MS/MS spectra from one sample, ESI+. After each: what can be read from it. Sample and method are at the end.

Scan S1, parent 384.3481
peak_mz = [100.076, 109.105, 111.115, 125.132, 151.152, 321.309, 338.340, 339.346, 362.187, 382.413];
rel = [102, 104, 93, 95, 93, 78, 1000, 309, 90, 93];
label = ["C5H10NO+", "", "", "C9H17+", "", "", "C22H44NO+ (CH2O2 lost)", "", "", ""]
Call: Ion formula C23H46NO3+; adduct and structure open. Retention time: 7.6 min.

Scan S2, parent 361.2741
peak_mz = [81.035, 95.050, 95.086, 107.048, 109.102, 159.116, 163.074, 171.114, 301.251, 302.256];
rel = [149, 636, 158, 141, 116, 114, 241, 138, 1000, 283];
label = ["", "C6H7O+", "C7H11+", "C7H7O+", "", "C12H15+", "", "", "C21H33O+ (C2H4O2 lost)", ""]
Call: Ion formula C23H37O3+; adduct and structure open. Retention time: 7.1 min.
Possible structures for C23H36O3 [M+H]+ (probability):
  3alpha-Acetyloxy-5alpha-pregnan-20-one, CC(=O)OC1CCC2(C)C(CCC3C2CCC2(C)C(C(C)=O)CCC32)C1 (13%)
  CC(=O)OC1CCC2(C)C(CCC3C2CCC2(C)C(C)C(=O)CCC32)C1 (6%)
  CC(=O)OC1CC2C3CCC4CCCCC4(C)C3CCC2(C)C1C(C)=O (6%)
  CC(=O)OC1CCC2C3CCC4CC(C(C)=O)CCC4(C)C3CCC12C (5%)
  not listed (70%)

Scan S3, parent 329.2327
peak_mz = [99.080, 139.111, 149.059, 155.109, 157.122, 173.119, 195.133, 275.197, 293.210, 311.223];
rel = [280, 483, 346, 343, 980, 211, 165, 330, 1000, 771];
label = ["C6H11O+", "C9H15O+ (C9H18O4 lost)", "C9H9O2+ (C9H24O3 lost)", "", "C9H17O2+ (C9H16O3 lost)", "", "", "", "C18H29O3+ (2 H2O lost)", "C18H31O4+ (H2O lost)"]
Call: Ion formula C18H33O5+; adduct and structure open. Retention time: 4.3 min.

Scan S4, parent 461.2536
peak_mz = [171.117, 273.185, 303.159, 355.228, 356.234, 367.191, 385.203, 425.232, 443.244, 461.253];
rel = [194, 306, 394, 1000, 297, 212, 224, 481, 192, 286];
label = ["C13H15+", "C18H25O2+ (C8H12O5 lost)", "C18H23O4+ (C8H14O3 lost)", "C23H31O3+ (C3H6O4 lost)", "", "C23H27O4+ (C3H10O3 lost)", "", "C26H33O5+ (2 H2O lost)", "C26H35O6+ (H2O lost)", "precursor"]
Call: Ion formula C26H37O7+; adduct and structure open. Retention time: 4.2 min.

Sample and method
Source: Homo sapiens
Instrument: maXis
Sample: material: feces
Data set: Danone fermentation study
MassIVE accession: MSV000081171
